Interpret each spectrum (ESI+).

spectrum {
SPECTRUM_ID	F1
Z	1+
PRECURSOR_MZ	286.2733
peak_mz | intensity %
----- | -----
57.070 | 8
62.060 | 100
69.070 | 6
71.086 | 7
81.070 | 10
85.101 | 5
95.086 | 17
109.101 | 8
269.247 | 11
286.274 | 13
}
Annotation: Level 3: NAE 15:0 | C17H35NO2 | [M+H]+. Branching and the place of the chain on the backbone are not determined. RT 286 s.
Assigned peaks: m/z 286.274 precursor | m/z 269.247 C17H33O2+ loss of NH3 | m/z 109.101 C8H13+ loss of C9H23NO2 | m/z 95.086 C7H11+ loss of C10H25NO2 | m/z 85.101 C6H13+ | m/z 81.070 C6H9+ | m/z 71.086 C5H11+ | m/z 69.070 C5H9+ | m/z 62.060 C2H8NO+ | m/z 57.070 C4H9+

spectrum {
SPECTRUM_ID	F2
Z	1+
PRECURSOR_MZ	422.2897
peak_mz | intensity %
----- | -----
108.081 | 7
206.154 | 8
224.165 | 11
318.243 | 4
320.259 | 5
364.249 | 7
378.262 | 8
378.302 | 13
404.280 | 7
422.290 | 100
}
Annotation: The ion is C24H40NO5+. Estimated probability 0.93. RT 274 s.
Assigned peaks: m/z 422.290 precursor | m/z 404.280 C24H38NO4+ loss of H2O | m/z 378.302 C23H40NO3+ loss of CO2 | m/z 378.262 C22H36NO4+ loss of C2H4O | m/z 364.249 C21H34NO4+ loss of C3H6O | m/z 320.259 C20H34NO2+ loss of C4H6O3 | m/z 318.243 C20H32NO2+ loss of C4H8O3 | m/z 224.165 C13H22NO2+ loss of C11H18O3 | m/z 206.154 C13H20NO+ | m/z 108.081 C7H10N+

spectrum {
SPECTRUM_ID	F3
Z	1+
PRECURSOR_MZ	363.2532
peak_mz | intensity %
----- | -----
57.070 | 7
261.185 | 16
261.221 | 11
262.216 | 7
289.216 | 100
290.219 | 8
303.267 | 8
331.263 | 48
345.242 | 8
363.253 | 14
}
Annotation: The ion is C22H35O4+. Estimated probability 0.99. RT 293 s.
Assigned peaks: m/z 363.253 precursor | m/z 345.242 C22H33O3+ loss of H2O | m/z 289.216 C19H29O2+ loss of C3H6O2 | m/z 261.221 C18H29O+ loss of C4H6O3 | m/z 261.185 C17H25O2+ loss of C5H10O2 | m/z 57.070 C4H9+

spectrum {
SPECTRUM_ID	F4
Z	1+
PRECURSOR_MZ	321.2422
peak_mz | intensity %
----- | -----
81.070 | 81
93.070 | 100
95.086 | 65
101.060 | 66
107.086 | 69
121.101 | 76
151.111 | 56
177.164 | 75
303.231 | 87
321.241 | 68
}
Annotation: C20H33O3+; most likely C20H32O3 as [M+H]+. No structure assigned. Estimated probability 0.80. RT 280 s.
Assigned peaks: m/z 321.241 precursor | m/z 303.231 C20H31O2+ loss of H2O | m/z 177.164 C13H21+ loss of C7H12O3 | m/z 151.111 C10H15O+ loss of C10H18O2 | m/z 121.101 C9H13+ | m/z 107.086 C8H11+ | m/z 101.060 C5H9O2+ | m/z 95.086 C7H11+ | m/z 93.070 C7H9+ | m/z 81.070 C6H9+

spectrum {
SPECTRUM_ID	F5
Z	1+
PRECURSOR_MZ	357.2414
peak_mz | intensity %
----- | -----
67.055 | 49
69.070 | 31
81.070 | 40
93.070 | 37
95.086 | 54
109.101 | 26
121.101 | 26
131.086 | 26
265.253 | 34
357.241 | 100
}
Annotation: Ion formula probably C23H33O3+. Estimated probability 0.74. RT 279 s.
Assigned peaks: m/z 357.241 precursor | m/z 131.086 C10H11+ | m/z 121.101 C9H13+ | m/z 109.101 C8H13+ | m/z 95.086 C7H11+ | m/z 93.070 C7H9+ | m/z 81.070 C6H9+ | m/z 69.070 C5H9+ | m/z 67.055 C5H7+

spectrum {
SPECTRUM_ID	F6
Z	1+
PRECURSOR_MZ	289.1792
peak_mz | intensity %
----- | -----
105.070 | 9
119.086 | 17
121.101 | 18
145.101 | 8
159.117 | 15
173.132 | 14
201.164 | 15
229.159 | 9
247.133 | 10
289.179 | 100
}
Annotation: Ion formula probably C18H25O3+. Estimated probability 0.79. RT 278 s.
Assigned peaks: m/z 289.179 precursor | m/z 247.133 C15H19O3+ loss of C3H6 | m/z 229.159 C16H21O+ loss of C2H4O2 | m/z 201.164 C15H21+ loss of C3H4O3 | m/z 173.132 C13H17+ loss of C5H8O3 | m/z 159.117 C12H15+ loss of C6H10O3 | m/z 145.101 C11H13+ loss of C7H12O3 | m/z 121.101 C9H13+ loss of C9H12O3 | m/z 119.086 C9H11+ loss of C9H14O3 | m/z 105.070 C8H9+ loss of C10H16O3

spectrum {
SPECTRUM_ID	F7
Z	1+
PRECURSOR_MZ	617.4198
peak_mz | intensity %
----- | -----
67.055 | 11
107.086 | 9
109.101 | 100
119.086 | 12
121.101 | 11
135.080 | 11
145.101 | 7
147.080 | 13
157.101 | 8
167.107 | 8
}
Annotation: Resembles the [M+H]+ spectrum of Fucoxanthin (CC(=O)OC1CC(C)(C)C(=C=CC(C)=CC=CC(C)=CC=CC=C(C)C=CC=C(C)C(=O)CC23OC2(C)CC(O)CC3(C)C)C(C)(O)C1, m/z 659.4306); the precursor differs by -C2H2O. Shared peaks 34, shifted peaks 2. That gives C40H56O5 ([M+H]+). Likely change: an acetyl group removed. The formula is firmer than the structure. RT 283 s.
Assigned peaks: m/z 157.101 C12H13+ | m/z 147.080 C10H11O+ | m/z 145.101 C11H13+ | m/z 135.080 C9H11O+ | m/z 121.101 C9H13+ | m/z 119.086 C9H11+ | m/z 109.101 C8H13+ | m/z 107.086 C8H11+ | m/z 67.055 C5H7+

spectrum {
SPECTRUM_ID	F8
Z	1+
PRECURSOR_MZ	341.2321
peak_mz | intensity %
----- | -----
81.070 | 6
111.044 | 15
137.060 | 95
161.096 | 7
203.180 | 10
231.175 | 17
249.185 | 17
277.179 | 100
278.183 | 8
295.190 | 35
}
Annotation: C19H33O5+; most likely C19H32O5 as [M+H]+. No structure assigned. Estimated probability 0.96. RT 283 s.
Assigned peaks: m/z 295.190 C17H27O4+ loss of C2H6O | m/z 277.179 C17H25O3+ loss of C2H8O2 | m/z 249.185 C16H25O2+ loss of C3H8O3 | m/z 231.175 C16H23O+ loss of C3H10O4 | m/z 203.180 C15H23+ loss of C4H10O5 | m/z 161.096 C11H13O+ loss of C8H20O4 | m/z 137.060 C8H9O2+ | m/z 111.044 C6H7O2+ | m/z 81.070 C6H9+
Possible structures for C19H32O5 [M+H]+ (probability): 0.26 COC(=O)CCCCCCCCCCC1(OC)OC(=O)C(C)=C1C | 0.03 CCOC(=O)CCCCCCCCCCC1(O)OC(=O)C(C)=C1C (in silico) | 0.71 other

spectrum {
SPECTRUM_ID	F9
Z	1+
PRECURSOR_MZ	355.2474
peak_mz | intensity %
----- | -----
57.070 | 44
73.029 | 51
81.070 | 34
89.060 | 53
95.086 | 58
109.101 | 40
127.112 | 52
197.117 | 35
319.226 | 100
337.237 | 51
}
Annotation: The ion is C20H35O5+. Estimated probability 1.00. RT 286 s.
Assigned peaks: m/z 337.237 C20H33O4+ loss of H2O | m/z 319.226 C20H31O3+ loss of 2 H2O | m/z 197.117 C11H17O3+ loss of C9H18O2 | m/z 127.112 C8H15O+ | m/z 109.101 C8H13+ | m/z 95.086 C7H11+ | m/z 81.070 C6H9+ | m/z 73.029 C3H5O2+ | m/z 57.070 C4H9+

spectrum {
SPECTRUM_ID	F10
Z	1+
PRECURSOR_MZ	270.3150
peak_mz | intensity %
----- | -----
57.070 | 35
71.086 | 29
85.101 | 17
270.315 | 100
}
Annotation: The ion is C18H40N+. Likely class: Organonitrogen compounds. Estimated probability 1.00. RT 299 s.
Assigned peaks: m/z 270.315 precursor | m/z 85.101 C6H13+ loss of C12H27N | m/z 71.086 C5H11+ loss of C13H29N | m/z 57.070 C4H9+

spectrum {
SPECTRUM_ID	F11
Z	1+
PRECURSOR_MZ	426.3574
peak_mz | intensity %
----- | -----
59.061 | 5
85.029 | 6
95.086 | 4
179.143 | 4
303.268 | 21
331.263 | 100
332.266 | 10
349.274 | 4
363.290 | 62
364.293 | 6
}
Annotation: C25H48NO4+; most likely C25H44O4 as [M+NH4]+. No structure assigned. Likely class: Fatty Acyls. Estimated probability 0.96. RT 287 s.
Assigned peaks: m/z 363.290 C23H39O3+ loss of C2H9NO | m/z 331.263 C22H35O2+ loss of C3H13NO2 | m/z 85.029 C4H5O2+

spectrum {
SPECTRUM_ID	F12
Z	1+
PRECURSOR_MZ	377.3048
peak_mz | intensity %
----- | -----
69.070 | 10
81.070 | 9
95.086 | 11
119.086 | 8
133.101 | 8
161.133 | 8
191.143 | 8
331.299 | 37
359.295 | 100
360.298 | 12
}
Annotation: The ion is C24H41O3+. Estimated probability 0.99. RT 274 s.
Assigned peaks: m/z 359.295 C24H39O2+ loss of H2O | m/z 331.299 C23H39O+ loss of CH2O2 | m/z 191.143 C13H19O+ loss of C11H22O2 | m/z 161.133 C12H17+ | m/z 133.101 C10H13+ | m/z 119.086 C9H11+ | m/z 95.086 C7H11+ | m/z 81.070 C6H9+ | m/z 69.070 C5H9+
Possible structures for C24H40O3 [M+H]+ (probability): 0.12 CCCCCc1oc(C=CCCCCCCCCCCC(=O)O)c(C)c1C (in silico) | 0.88 other

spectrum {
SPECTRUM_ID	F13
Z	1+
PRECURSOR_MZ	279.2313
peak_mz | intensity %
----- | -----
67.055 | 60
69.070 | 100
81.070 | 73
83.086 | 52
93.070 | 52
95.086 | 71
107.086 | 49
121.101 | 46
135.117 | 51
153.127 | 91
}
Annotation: The ion is C18H31O2+. Likely class: Fatty Acyls. Estimated probability 1.00. RT 285 s.
Assigned peaks: m/z 153.127 C10H17O+ loss of C8H14O | m/z 135.117 C10H15+ loss of C8H16O2 | m/z 121.101 C9H13+ loss of C9H18O2 | m/z 107.086 C8H11+ loss of C10H20O2 | m/z 95.086 C7H11+ loss of C11H20O2 | m/z 93.070 C7H9+ loss of C11H22O2 | m/z 83.086 C6H11+ loss of C12H20O2 | m/z 81.070 C6H9+ loss of C12H22O2 | m/z 69.070 C5H9+ | m/z 67.055 C5H7+

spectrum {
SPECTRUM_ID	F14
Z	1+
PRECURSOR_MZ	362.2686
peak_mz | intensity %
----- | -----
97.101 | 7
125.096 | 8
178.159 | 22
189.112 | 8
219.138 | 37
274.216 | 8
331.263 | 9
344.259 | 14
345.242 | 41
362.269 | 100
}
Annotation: The ion is C22H36NO3+. Estimated probability 0.99. RT 298 s.
Assigned peaks: m/z 362.269 precursor | m/z 345.242 C22H33O3+ loss of NH3 | m/z 344.259 C22H34NO2+ loss of H2O | m/z 274.216 C18H28NO+ loss of C4H8O2 | m/z 219.138 C14H19O2+ loss of C8H17NO | m/z 178.159 C12H20N+ loss of C10H16O3 | m/z 125.096 C8H13O+ | m/z 97.101 C7H13+

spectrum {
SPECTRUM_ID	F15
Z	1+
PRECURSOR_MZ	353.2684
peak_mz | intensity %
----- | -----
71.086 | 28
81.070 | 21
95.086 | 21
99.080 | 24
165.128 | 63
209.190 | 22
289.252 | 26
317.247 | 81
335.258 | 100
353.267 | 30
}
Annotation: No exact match. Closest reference: FA 18:2;O ([M+H]+ 297.2424), shifted by +56.0262 (+C3H4O). 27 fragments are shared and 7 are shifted. Likely C21H36O4, observed as [M+H]+. The link is tentative. RT 278 s.
Assigned peaks: m/z 353.267 precursor | m/z 335.258 C21H35O3+ loss of H2O | m/z 317.247 C21H33O2+ loss of 2 H2O | m/z 289.252 C20H33O+ loss of CH2O2 + H2O | m/z 165.128 C11H17O+ loss of C10H20O3 | m/z 99.080 C6H11O+ | m/z 95.086 C7H11+ | m/z 81.070 C6H9+ | m/z 71.086 C5H11+

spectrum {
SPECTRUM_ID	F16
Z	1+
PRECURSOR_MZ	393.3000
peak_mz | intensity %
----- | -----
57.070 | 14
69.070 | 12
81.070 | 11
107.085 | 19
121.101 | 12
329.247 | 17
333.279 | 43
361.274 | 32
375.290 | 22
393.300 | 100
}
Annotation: The ion is C24H41O4+. Estimated probability 1.00. RT 293 s.
Assigned peaks: m/z 393.300 precursor | m/z 375.290 C24H39O3+ loss of H2O | m/z 361.274 C23H37O3+ loss of CH4O | m/z 333.279 C22H37O2+ loss of C2H4O2 | m/z 329.247 C22H33O2+ loss of C2H8O2 | m/z 121.101 C9H13+ | m/z 107.085 C8H11+ | m/z 81.070 C6H9+ | m/z 69.070 C5H9+ | m/z 57.070 C4H9+

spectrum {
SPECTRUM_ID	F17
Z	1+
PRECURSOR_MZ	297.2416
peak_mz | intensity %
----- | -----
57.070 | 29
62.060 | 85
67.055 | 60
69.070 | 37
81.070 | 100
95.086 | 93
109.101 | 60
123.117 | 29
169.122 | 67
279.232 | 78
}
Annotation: The ion is C18H33O3+. Estimated probability 1.00. RT 282 s.
Assigned peaks: m/z 279.232 C18H31O2+ loss of H2O | m/z 169.122 C10H17O2+ loss of C8H16O | m/z 123.117 C9H15+ loss of C9H18O3 | m/z 109.101 C8H13+ loss of C10H20O3 | m/z 95.086 C7H11+ | m/z 81.070 C6H9+ | m/z 69.070 C5H9+ | m/z 67.055 C5H7+ | m/z 57.070 C4H9+

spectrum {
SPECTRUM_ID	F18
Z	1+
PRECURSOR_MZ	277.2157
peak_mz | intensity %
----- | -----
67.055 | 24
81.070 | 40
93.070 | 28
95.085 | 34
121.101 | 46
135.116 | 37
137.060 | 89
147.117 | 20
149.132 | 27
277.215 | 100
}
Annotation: The ion is C18H29O2+. Likely class: Fatty Acyls. Estimated probability 1.00. RT 296 s.
Assigned peaks: m/z 277.215 precursor | m/z 149.132 C11H17+ loss of C7H12O2 | m/z 147.117 C11H15+ loss of C7H14O2 | m/z 137.060 C8H9O2+ loss of C10H20 | m/z 135.116 C10H15+ loss of C8H14O2 | m/z 121.101 C9H13+ loss of C9H16O2 | m/z 95.085 C7H11+ loss of C11H18O2 | m/z 93.070 C7H9+ loss of C11H20O2 | m/z 81.070 C6H9+ loss of C12H20O2 | m/z 67.055 C5H7+

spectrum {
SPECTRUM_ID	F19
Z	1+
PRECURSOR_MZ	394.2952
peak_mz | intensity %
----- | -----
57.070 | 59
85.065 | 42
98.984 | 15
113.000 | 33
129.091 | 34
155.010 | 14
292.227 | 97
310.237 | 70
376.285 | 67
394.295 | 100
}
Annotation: The ion is C23H40NO4+. Estimated probability 0.98. RT 274 s.
Assigned peaks: m/z 394.295 precursor | m/z 376.285 C23H38NO3+ loss of H2O | m/z 310.237 C18H32NO3+ loss of C5H8O | m/z 292.227 C18H30NO2+ loss of C5H10O2 | m/z 129.091 C7H13O2+ | m/z 85.065 C5H9O+ | m/z 57.070 C4H9+

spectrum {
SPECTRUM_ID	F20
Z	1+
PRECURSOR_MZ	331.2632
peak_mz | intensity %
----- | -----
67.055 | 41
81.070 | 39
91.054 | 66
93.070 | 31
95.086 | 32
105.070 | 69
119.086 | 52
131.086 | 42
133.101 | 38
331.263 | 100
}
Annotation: The ion is C22H35O2+. Likely class: Fatty Acyls. Estimated probability 1.00. RT 289 s.
Assigned peaks: m/z 331.263 precursor | m/z 133.101 C10H13+ loss of C12H22O2 | m/z 131.086 C10H11+ | m/z 119.086 C9H11+ | m/z 105.070 C8H9+ | m/z 95.086 C7H11+ | m/z 93.070 C7H9+ | m/z 91.054 C7H7+ | m/z 81.070 C6H9+ | m/z 67.055 C5H7+

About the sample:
Source given for the study: environmental samples
MS platform: Q Exactive
Preparation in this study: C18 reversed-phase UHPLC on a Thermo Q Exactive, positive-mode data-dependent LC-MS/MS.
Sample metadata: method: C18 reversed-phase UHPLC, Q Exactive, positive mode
Project: EMP 500 Metabolomics
Keywords: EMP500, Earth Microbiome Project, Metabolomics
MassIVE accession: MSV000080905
